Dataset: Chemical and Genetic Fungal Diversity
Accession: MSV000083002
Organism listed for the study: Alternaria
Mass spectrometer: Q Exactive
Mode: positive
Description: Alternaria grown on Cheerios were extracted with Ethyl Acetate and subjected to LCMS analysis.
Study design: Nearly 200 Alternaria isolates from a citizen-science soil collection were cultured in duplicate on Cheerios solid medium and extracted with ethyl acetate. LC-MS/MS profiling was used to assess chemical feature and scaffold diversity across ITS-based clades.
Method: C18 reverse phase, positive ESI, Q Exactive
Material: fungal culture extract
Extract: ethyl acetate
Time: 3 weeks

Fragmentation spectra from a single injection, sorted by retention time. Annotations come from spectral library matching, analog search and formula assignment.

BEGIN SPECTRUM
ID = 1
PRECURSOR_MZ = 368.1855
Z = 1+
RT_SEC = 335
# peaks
(368.185 999) [precursor]
(232.061 250) [C12H10NO4+ loss of C10H16]
(246.076 184) [C13H12NO4+ loss of C9H14]
(312.123 168) [C18H18NO4+ loss of C4H8]
(298.107 113) [C17H16NO4+ loss of C5H10]
(230.045 113) [C12H8NO4+ loss of C10H18]
(350.175 95) [C22H24NO3+ loss of H2O]
(220.061 95) [C11H10NO4+ loss of C11H16]
(272.092 72) [C15H14NO4+ loss of C7H12]
(260.092 53) [C14H14NO4+ loss of C8H12]
END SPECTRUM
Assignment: The ion is C22H26NO4+. Estimated probability 0.95.

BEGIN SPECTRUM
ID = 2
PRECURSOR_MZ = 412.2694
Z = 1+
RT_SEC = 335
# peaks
(412.269 999) [precursor]
(306.243 348) [C19H32NO2+ loss of C3H6O4]
(104.034 268) [C3H6NO3+]
(133.101 266) [C10H13+]
(113.096 242) [C7H13O+]
(85.101 207) [C6H13+]
(279.232 203) [C18H31O2+ loss of C4H7NO4]
(80.050 195) [C5H6N+]
(74.024 151) [C2H4NO2+]
(290.248 133) [C19H32NO+ loss of C3H6O5]
END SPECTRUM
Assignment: The ion is C22H38NO6+. Estimated probability 0.93.

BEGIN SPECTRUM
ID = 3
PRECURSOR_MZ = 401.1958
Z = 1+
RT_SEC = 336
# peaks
(147.080 999) [C10H11O+]
(301.143 850) [C18H21O4+ loss of C5H8O2]
(329.138 580) [C19H21O5+ loss of C4H8O]
(139.039 384) [C7H7O3+]
(383.185 248) [C23H27O5+ loss of H2O]
(191.070 170) [C11H11O3+]
(365.174 153) [C23H25O4+ loss of 2 H2O]
(211.112 149) [C15H15O+ loss of C8H14O5]
(83.049 117) [C5H7O+]
(167.070 115) [C9H11O3+]
END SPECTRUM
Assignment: The ion is C23H29O6+. Estimated probability 1.00.

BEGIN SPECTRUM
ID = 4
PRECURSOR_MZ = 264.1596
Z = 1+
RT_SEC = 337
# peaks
(264.159 999) [precursor]
(140.034 134) [C6H6NO3+ loss of C9H16]
(154.050 44) [C7H8NO3+ loss of C8H14]
(247.097 31)
(168.065 20) [C8H10NO3+ loss of C7H12]
(182.081 19) [C9H12NO3+ loss of C6H10]
(194.081 9) [C10H12NO3+ loss of C5H10]
(83.086 8)
(208.097 8) [C11H14NO3+ loss of C4H8]
(124.039 8) [C6H6NO2+ loss of C9H16O]
END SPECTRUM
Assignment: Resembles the [M+H]+ spectrum of 2-hydroxy-6,6a,8,10-tetramethyl-6,7,8,9,10,10a-hexahydroisochromeno[4,3-c]pyridin-1-one (CC1CC(C)C2c3c(ccn(O)c3=O)OC(C)C2(C)C1, m/z 278.1751); the precursor differs by -CH2. So [M+H]+ of C15H21NO3. The scaffold is a hypothesis.

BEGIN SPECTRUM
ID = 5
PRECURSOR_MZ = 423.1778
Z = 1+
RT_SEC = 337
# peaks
(423.177 999) [precursor]
(379.151 566) [C21H24NaO5+ loss of C2H4O]
(380.155 86)
(361.141 38) [C21H22NaO4+ loss of C2H6O2]
END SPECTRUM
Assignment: Ion C23H28NaO6+, likely [M+Na]+ of C23H28O6; structure open. Estimated probability 0.97.

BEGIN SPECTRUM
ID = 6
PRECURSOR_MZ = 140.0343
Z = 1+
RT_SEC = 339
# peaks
(140.034 999) [precursor]
(123.032 188) [C6H5NO2+•]
(55.018 166) [C3H3O+ loss of C3H3NO2]
(98.023 59) [C4H4NO2+ loss of C2H2O]
(68.013 56) [C3H2NO+ loss of C3H4O2]
(122.024 37) [C6H4NO2+ loss of H2O]
(99.008 32) [C4H3O3+ loss of C2H3N]
(110.024 29) [C5H4NO2+ loss of CH2O]
(94.029 29) [C5H4NO+ loss of CH2O2]
(71.013 21) [C3H3O2+ loss of C3H3NO]
END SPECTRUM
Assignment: The ion is C6H6NO3+. Estimated probability 0.99.

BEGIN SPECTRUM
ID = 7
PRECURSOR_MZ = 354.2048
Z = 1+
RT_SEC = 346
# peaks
(354.206 999) [precursor]
(216.066 218) [C12H10NO3+ loss of C10H18]
(258.113 82) [C15H16NO3+ loss of C7H12]
(230.081 66) [C13H12NO3+ loss of C9H16]
(284.128 53) [C17H18NO3+ loss of C5H10]
(244.097 21) [C14H14NO3+ loss of C8H14]
(217.069 19)
(97.101 16) [C7H13+]
(139.039 16) [C7H7O3+]
(95.086 15) [C7H11+]
END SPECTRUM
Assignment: The ion is C22H28NO3+. Estimated probability 0.98.

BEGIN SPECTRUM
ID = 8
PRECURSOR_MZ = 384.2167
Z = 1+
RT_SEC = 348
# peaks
(384.217 999) [precursor]
(353.198 690) [C22H27NO3+•]
(338.175 384) [C21H24NO3+ loss of C2H6O]
(242.081 184) [C14H12NO3+ loss of C9H18O]
(270.112 158) [C16H16NO3+ loss of C7H14O]
(284.128 88) [C17H18NO3+ loss of C6H12O]
(336.196 79) [C22H26NO2+ loss of CH4O2]
(354.202 77)
(256.097 70) [C15H14NO3+ loss of C8H16O]
(324.159 62) [C20H22NO3+ loss of C3H8O]
END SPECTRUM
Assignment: Ion C23H30NO4+, likely [M+H]+ of C23H29NO4; structure open. Estimated probability 0.98.

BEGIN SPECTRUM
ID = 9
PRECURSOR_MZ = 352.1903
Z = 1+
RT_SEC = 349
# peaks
(352.190 999) [precursor]
(216.065 353) [C12H10NO3+ loss of C10H16]
(296.128 230) [C18H18NO3+ loss of C4H8]
(230.081 221) [C13H12NO3+ loss of C9H14]
(107.049 126) [C7H7O+]
(282.112 87) [C17H16NO3+ loss of C5H10]
(244.097 64) [C14H14NO3+ loss of C8H12]
(246.149 62) [C15H20NO2+ loss of C7H6O]
(204.066 61) [C11H10NO3+ loss of C11H16]
(149.132 31) [C11H17+]
END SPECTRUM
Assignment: The ion is C22H26NO3+. Estimated probability 0.99.

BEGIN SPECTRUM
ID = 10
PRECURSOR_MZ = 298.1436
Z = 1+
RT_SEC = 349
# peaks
(298.144 999) [precursor]
(216.066 185) [C12H10NO3+ loss of C6H10]
(135.080 171) [C9H11O+ loss of C9H9NO2]
(179.070 154) [C10H11O3+ loss of C8H9N]
(147.044 89) [C9H7O2+ loss of C9H13NO]
(95.086 89) [C7H11+]
(230.081 81) [C13H12NO3+ loss of C5H8]
(107.049 78) [C7H7O+ loss of C11H13NO2]
(163.075 76) [C10H11O2+ loss of C8H9NO]
(192.102 67) [C11H14NO2+ loss of C7H6O]
END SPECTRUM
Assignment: The ion is C18H20NO3+. Possibly formed in the source. Estimated probability 0.99.

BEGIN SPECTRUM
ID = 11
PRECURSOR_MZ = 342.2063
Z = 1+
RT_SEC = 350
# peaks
(179.107 999) [C11H15O2+ loss of C10H13NO]
(342.206 816) [precursor]
(193.122 674) [C12H17O2+ loss of C9H11NO]
(164.107 313) [C10H14NO+ loss of C11H14O2]
(207.138 206) [C13H19O2+ loss of C8H9NO]
(123.117 168) [C9H15+]
(197.117 139) [C11H17O3+ loss of C10H11N]
(107.086 138) [C8H11+]
(324.196 119) [C21H26NO2+ loss of H2O]
(169.086 92) [C9H13O3+ loss of C12H15N]
END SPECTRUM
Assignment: The ion is C21H28NO3+. Estimated probability 0.98.

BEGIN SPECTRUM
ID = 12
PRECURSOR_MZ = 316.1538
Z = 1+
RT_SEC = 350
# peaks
(298.144 999) [C18H20NO3+ loss of H2O]
(60.045 473) [C2H6NO+]
(179.070 305) [C10H11O3+ loss of C8H11NO]
(135.081 280) [C9H11O+ loss of C9H11NO3]
(95.086 197) [C7H11+]
(163.075 168) [C10H11O2+ loss of C8H11NO2]
(316.154 160) [precursor]
(281.117 157) [C18H17O3+ loss of H2O + NH3]
(147.044 130) [C9H7O2+ loss of C9H15NO2]
(194.118 111) [C11H16NO2+ loss of C7H6O2]
END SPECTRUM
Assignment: Ion C18H22NO4+, likely [M+H]+ of C18H21NO4; structure open. Estimated probability 0.84.

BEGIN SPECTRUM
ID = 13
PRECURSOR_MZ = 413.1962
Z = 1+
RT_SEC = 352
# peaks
(413.194 999) [precursor]
(205.086 741) [C12H13O3+]
(325.107 572) [C19H17O5+ loss of C5H12O]
(177.091 470) [C11H13O2+]
(381.169 338) [C23H25O5+ loss of CH4O]
(395.185 333) [C24H27O5+ loss of H2O]
(311.128 296) [C19H19O4+ loss of C5H10O2]
(357.133 270) [C20H21O6+ loss of C4H8]
(297.112 201) [C18H17O4+ loss of C6H12O2]
(136.062 136)
END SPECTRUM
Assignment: The ion is C24H29O6+. Estimated probability 0.98.

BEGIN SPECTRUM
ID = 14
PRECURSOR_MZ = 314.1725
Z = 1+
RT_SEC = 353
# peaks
(283.154 999) [C16H22NNaO2+•]
(314.173 335) [precursor]
(284.159 144)
(268.131 126) [C15H19NNaO2+ loss of C2H6O]
(139.039 103) [C7H7O3+ loss of C10H18NNa]
(197.117 53) [C11H17O3+ loss of C6H8NNa]
(136.076 52) [C8H10NO+ loss of C9H15NaO2]
(248.055 49)
(296.128 34)
(107.049 33)
END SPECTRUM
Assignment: Ion C17H25NNaO3+, likely [M+Na]+ of C17H25NO3; structure open. Estimated probability 0.96.
Possible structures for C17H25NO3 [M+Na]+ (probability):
0.09 Chromenopyridin A, COn1ccc2c(c1=O)C1C(C)CC(C)CC1(C)C(C)O2
0.09 CON1C=CC23CC(C)CCC2OC2=C3C(CC(O)C2)C1
0.82 none of these

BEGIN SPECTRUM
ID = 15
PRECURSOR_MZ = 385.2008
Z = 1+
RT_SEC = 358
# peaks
(139.039 999) [C7H7O3+]
(368.186 418)
(285.149 385) [C18H21O3+ loss of C5H8O2]
(220.061 321)
(83.049 285) [C5H7O+]
(264.050 250)
(167.071 242) [C9H11O3+]
(246.040 203)
(353.198 202)
(232.061 187)
END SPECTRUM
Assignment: Ion C23H29O5+, likely [M+H]+ of C23H28O5; structure open. Estimated probability 0.95.

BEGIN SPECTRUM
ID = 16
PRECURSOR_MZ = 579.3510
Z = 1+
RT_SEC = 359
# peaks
(579.350 999) [precursor]
(367.209 520) [C18H32NaO6+]
(235.131 60) [C12H20NaO3+]
(368.212 55)
(311.222 47) [C18H31O4+]
(161.133 28) [C12H17+]
(293.211 23) [C18H29O3+]
(329.232 19)
(95.086 18)
(215.164 18)
END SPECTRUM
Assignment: Ion C30H52NaO9+, likely [M+Na]+ of C30H52O9; structure open. Estimated probability 0.95.

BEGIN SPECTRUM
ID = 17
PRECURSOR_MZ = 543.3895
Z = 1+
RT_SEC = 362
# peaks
(311.222 999) [C18H31O4+]
(69.034 280) [C4H5O+]
(293.211 255) [C18H29O3+]
(329.232 226) [C18H33O5+]
(95.086 205) [C7H11+]
(109.101 163) [C8H13+]
(277.088 147)
(161.132 147) [C12H17+]
(189.164 120) [C14H21+]
(123.117 115) [C9H15+]
END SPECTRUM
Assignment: Ion formula probably C30H55O8+. Estimated probability 0.59.

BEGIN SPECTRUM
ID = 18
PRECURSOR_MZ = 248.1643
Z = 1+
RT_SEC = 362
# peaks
(248.164 999) [precursor]
(192.102 429) [C11H14NO2+ loss of C4H8]
(126.055 143) [C6H8NO2+ loss of C9H14]
(178.086 138) [C10H12NO2+ loss of C5H10]
(112.039 102) [C5H6NO2+ loss of C10H16]
(149.132 99) [C11H17+ loss of C4H5NO2]
(123.117 91) [C9H15+ loss of C6H7NO2]
(207.102 86)
(137.133 73) [C10H17+ loss of C5H5NO2]
(206.118 54) [C12H16NO2+ loss of C3H6]
END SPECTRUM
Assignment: Ion C15H22NO2+, likely [M+H]+ of C15H21NO2; structure open. Estimated probability 0.94.

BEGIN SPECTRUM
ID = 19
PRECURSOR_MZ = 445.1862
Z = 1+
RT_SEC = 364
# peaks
(205.086 999) [C12H13O3+]
(194.094 665) [C11H14O3+•]
(207.102 432) [C12H15O3+]
(195.101 215) [C11H15O3+]
(193.086 172) [C11H13O3+]
(399.178 152)
(381.169 112) [C23H25O5+ loss of CH2O2 + H2O]
(59.061 96)
(206.090 85)
(177.091 73) [C11H13O2+]
END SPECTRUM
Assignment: The ion is C24H29O8+. Estimated probability 0.95.

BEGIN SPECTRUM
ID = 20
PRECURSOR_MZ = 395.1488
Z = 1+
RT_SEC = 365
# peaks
(395.148 999) [precursor]
(139.039 654) [C7H7O3+]
(367.154 440) [C22H23O5+ loss of CO]
(351.159 358) [C22H23O4+ loss of CO2]
(83.049 322) [C5H7O+]
(336.135 226) [C21H20O4+•]
(364.130 220) [C22H20O5+•]
(335.127 156) [C21H19O4+ loss of C2H4O2]
(283.097 148) [C17H15O4+ loss of C6H8O2]
(307.132 123) [C20H19O3+ loss of C3H4O3]
END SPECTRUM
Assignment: The ion is C23H23O6+. Estimated probability 1.00.

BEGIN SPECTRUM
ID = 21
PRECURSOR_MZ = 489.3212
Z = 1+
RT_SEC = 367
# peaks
(471.310 999) [C29H43O5+ loss of H2O]
(113.060 937) [C6H9O2+]
(85.065 754) [C5H9O+]
(411.289 658) [C27H39O3+ loss of C2H6O3]
(269.190 547) [C19H25O+]
(413.268 445) [C26H37O4+ loss of C3H8O2]
(287.201 411) [C19H27O2+]
(299.237 300) [C21H31O+ loss of C8H14O5]
(95.049 294) [C6H7O+]
(489.322 290) [precursor]
END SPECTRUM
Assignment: The ion is C29H45O6+. Class: Steroids and steroid derivatives. Estimated probability 0.99.

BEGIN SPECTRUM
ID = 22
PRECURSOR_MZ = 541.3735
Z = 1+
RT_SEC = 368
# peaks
(177.164 999) [C13H21+]
(309.206 781) [C18H29O4+]
(327.216 602) [C18H31O5+]
(121.101 511) [C9H13+]
(161.132 441) [C12H17+]
(95.086 409) [C7H11+]
(69.034 334) [C4H5O+]
(195.174 297) [C13H23O+]
(241.180 297) [C14H25O3+]
(99.080 294) [C6H11O+]
END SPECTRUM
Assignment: Ion formula probably C30H53O8+. Estimated probability 0.87.

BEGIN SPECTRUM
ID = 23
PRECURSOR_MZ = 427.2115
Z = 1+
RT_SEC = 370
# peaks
(219.101 999) [C13H15O3+]
(427.211 351) [precursor]
(220.105 87)
(191.107 42) [C12H15O2+]
(267.174 32)
END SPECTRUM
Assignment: The ion is C25H31O6+. Estimated probability 0.99.

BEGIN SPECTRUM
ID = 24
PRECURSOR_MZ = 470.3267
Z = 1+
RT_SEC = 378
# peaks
(429.299 999) [C27H41O4+ loss of C2H3N]
(97.065 460) [C6H9O+]
(269.190 187) [C19H25O+]
(430.303 179)
(353.247 169) [C24H33O2+ loss of C5H11NO2]
(109.065 155) [C7H9O+]
(173.132 145) [C13H17+]
(411.289 68) [C27H39O3+ loss of C2H5NO]
(393.278 65) [C27H37O2+ loss of C2H7NO2]
(113.060 42) [C6H9O2+]
END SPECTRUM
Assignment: The ion is C29H44NO4+. This ion alone may not settle the call. Estimated probability 0.96.

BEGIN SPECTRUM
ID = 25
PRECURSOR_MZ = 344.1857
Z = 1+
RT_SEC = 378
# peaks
(216.066 999) [C12H10NO3+ loss of C8H16O]
(344.185 850) [precursor]
(326.175 665) [C20H24NO3+ loss of H2O]
(230.081 226) [C13H12NO3+ loss of C7H14O]
(244.097 135) [C14H14NO3+ loss of C6H12O]
(327.178 89)
(256.097 86) [C15H14NO3+ loss of C5H12O]
(258.113 84) [C15H16NO3+ loss of C5H10O]
(60.045 84) [C2H6NO+]
(217.069 79)
END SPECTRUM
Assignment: The ion is C20H26NO4+. Estimated probability 1.00.

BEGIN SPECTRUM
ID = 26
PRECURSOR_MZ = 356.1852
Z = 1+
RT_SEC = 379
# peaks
(338.175 999) [C21H24NO3+ loss of H2O]
(216.066 811) [C12H10NO3+ loss of C9H16O]
(248.055 690)
(356.184 401) [precursor]
(230.081 299) [C13H12NO3+ loss of C8H14O]
(258.076 265) [C14H12NO4+ loss of C7H14]
(204.065 164) [C11H10NO3+ loss of C10H16O]
(284.128 157) [C17H18NO3+ loss of C4H8O]
(125.023 150) [C6H5O3+]
(282.113 145) [C17H16NO3+ loss of C4H10O]
END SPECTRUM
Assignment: The ion is C21H26NO4+. Estimated probability 1.00.

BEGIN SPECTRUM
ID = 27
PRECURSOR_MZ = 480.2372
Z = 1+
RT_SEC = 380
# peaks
(173.096 999) [C12H13O+]
(139.039 484) [C7H7O3+]
(365.174 241) [C23H25O4+ loss of C5H9NO2]
(308.295 166)
(83.049 148) [C5H7O+]
(211.112 146) [C15H15O+]
(243.102 123) [C15H15O3+]
(215.107 84) [C14H15O2+]
(205.086 70) [C12H13O3+]
(167.070 70) [C9H11O3+]
END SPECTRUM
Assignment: The ion is C28H34NO6+. Estimated probability 0.93.

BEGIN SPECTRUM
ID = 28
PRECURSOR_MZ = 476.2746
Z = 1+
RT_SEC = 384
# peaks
(433.232 999) [C19H39NaO7P+ loss of C2H5N]
(313.274 320) [C19H37O3+ loss of C2H7NNaO4P]
(476.275 317) [precursor]
(415.222 229) [C19H37NaO6P+ loss of C2H7NO]
(120.966 140)
(434.236 122)
(195.003 101) [C3H9NaO6P+]
(314.277 40)
(145.998 38) [C2H6NNaO3P+]
(278.175 38)
END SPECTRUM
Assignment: LPE 16:0, C21H44NO7P, [M+Na]+ (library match). Branching and the place of the chain on the backbone are not determined. Class: lysophosphatidylethanolamine.

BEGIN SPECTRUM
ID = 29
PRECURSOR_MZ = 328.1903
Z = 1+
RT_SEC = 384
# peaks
(328.191 999) [precursor]
(310.180 353) [C20H24NO2+ loss of H2O]
(178.050 271) [C9H8NO3+ loss of C11H18]
(230.081 170) [C13H12NO3+ loss of C7H14]
(218.081 87) [C12H12NO3+ loss of C8H14]
(258.112 85) [C15H16NO3+ loss of C5H10]
(229.073 80) [C13H11NO3+•]
(69.070 77) [C5H9+]
(268.133 52) [C17H18NO2+ loss of C3H8O]
(254.117 46) [C16H16NO2+ loss of C4H10O]
END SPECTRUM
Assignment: The ion is C20H26NO3+. Estimated probability 1.00.

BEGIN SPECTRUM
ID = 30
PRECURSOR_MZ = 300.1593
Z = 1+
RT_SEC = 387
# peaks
(300.159 999) [precursor]
(107.049 769) [C7H7O+ loss of C11H15NO2]
(194.118 634) [C11H16NO2+ loss of C7H6O]
(95.085 121) [C7H11+]
(138.055 67) [C7H8NO2+ loss of C11H14O]
(282.279 54)
(108.052 50)
(193.105 46)
(283.133 44) [C18H19O3+ loss of NH3]
(195.121 41)
END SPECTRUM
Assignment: The ion is C18H22NO3+. Estimated probability 0.99.

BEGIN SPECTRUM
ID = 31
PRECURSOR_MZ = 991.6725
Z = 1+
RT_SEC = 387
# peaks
(184.073 999) [C5H15NO4P+]
(104.107 868) [C5H14NO+]
(496.340 694) [C24H51NO7P+]
(86.096 120) [C5H12N+]
(478.329 108) [C24H49NO6P+]
(497.343 96)
(991.672 67) [precursor]
(125.000 38)
END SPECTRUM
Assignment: The ion is C48H101N2O14P2+. Class: Glycerophospholipids. Estimated probability 0.98.

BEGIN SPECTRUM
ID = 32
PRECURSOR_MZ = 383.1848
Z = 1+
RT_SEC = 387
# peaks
(139.039 999) [C7H7O3+]
(173.096 471) [C12H13O+]
(83.049 395) [C5H7O+]
(211.112 130) [C15H15O+ loss of C8H12O4]
(121.101 122) [C9H13+]
(215.107 114) [C14H15O2+ loss of C9H12O3]
(243.102 103) [C15H15O3+ loss of C8H12O2]
(167.071 93) [C9H11O3+]
(155.086 92) [C12H11+]
(205.086 81) [C12H13O3+ loss of C11H14O2]
END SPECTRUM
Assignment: The ion is C23H27O5+. Estimated probability 1.00.

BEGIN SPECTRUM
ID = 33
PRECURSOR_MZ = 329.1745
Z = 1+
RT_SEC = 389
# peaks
(125.023 999) [C6H5O3+]
(74.060 266)
(329.175 266) [precursor]
(310.180 247)
(178.050 241)
(171.117 195) [C13H15+ loss of C7H10O4]
(153.055 178) [C8H9O3+ loss of C12H16O]
(93.070 147) [C7H9+]
(257.117 144) [C16H17O3+ loss of C4H8O]
(230.081 142)
END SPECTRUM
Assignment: The ion is C20H25O4+. Estimated probability 0.98.

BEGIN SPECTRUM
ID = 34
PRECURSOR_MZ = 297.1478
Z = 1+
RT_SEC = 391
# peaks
(297.149 999) [precursor]
(143.086 446) [C11H11+ loss of C8H10O3]
(216.065 189)
(139.039 168) [C7H7O3+ loss of C12H14]
(140.034 115)
(119.086 105) [C9H11+ loss of C10H10O3]
(278.175 102)
(185.096 90) [C13H13O+ loss of C6H8O2]
(191.070 80) [C11H11O3+ loss of C8H10]
(238.135 73) [C17H18O+•]
END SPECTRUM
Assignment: The ion is C19H21O3+. Estimated probability 0.98.

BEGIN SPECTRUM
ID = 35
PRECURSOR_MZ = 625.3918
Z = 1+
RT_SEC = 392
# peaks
(625.392 999) [precursor]
(563.391 534) [C31H56NaO7+ loss of CH2O3]
(564.394 103)
(453.282 89) [C23H42NaO7+ loss of C9H16O3]
(203.053 74) [C6H12NaO6+]
(201.037 68) [C6H10NaO6+]
(607.384 67) [C32H56NaO9+ loss of H2O]
(551.355 40) [C29H52NaO8+ loss of C3H6O2]
(169.047 37) [C6H10NaO4+]
(185.042 31) [C6H10NaO5+]
END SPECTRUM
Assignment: Ion C32H58NaO10+, likely [M+Na]+ of C32H58O10; structure open. Estimated probability 0.96.
Possible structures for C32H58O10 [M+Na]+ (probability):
0.22 Bionectriol B, CCC(C)CC(C)CC(C)C(OC1OC(CO)C(O)C(O)C1O)C(C)C=C(C)C(O)C(C)C=C(C)C(O)C(C)C(=O)O
0.78 none of these

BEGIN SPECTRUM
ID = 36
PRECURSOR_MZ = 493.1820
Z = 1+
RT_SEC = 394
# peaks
(275.089 999) [C13H16NaO5+]
(287.089 801) [C14H16NaO5+]
(229.084 526) [C12H14NaO3+]
(493.183 517) [precursor]
(276.093 82)
(136.076 73)
(288.092 70)
(339.289 61)
(275.116 52)
(110.060 46)
END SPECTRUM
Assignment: Ion C26H30NaO8+, likely [M+Na]+ of C26H30O8; structure open. Estimated probability 0.99.

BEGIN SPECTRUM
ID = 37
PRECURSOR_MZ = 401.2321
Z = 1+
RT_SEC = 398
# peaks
(139.039 999) [C7H7O3+]
(83.049 271) [C5H7O+]
(297.149 247) [C19H21O3+ loss of C5H12O2]
(143.086 210) [C11H11+]
(167.071 166) [C9H11O3+]
(111.080 163) [C7H11O+]
(197.133 136) [C15H17+]
(193.086 125) [C11H13O3+]
(179.070 124) [C10H11O3+]
(119.086 120) [C9H11+]
END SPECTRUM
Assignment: Ion C24H33O5+, likely [M+H]+ of C24H32O5; structure open. Estimated probability 0.91.

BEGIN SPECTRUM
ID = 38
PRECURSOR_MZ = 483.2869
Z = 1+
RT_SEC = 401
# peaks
(483.286 999) [precursor]
(353.223 66) [C17H34N2NaO2S+ loss of C6H10O3]
(465.276 30) [C23H42N2NaO4S+ loss of H2O]
(198.113 21) [C10H16NO3+]
(409.212 20) [C19H34N2NaO4S+ loss of C4H10O]
(154.050 14) [C7H8NO3+]
(287.055 14)
(301.119 10) [C11H22N2NaO4S+ loss of C12H22O]
(223.094 10) [C10H16NaO4+]
(354.227 8)
END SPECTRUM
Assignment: Ion C23H44N2NaO5S+, likely [M+Na]+ of C23H44N2O5S; structure open. This ion alone may not settle the call. Estimated probability 0.91.
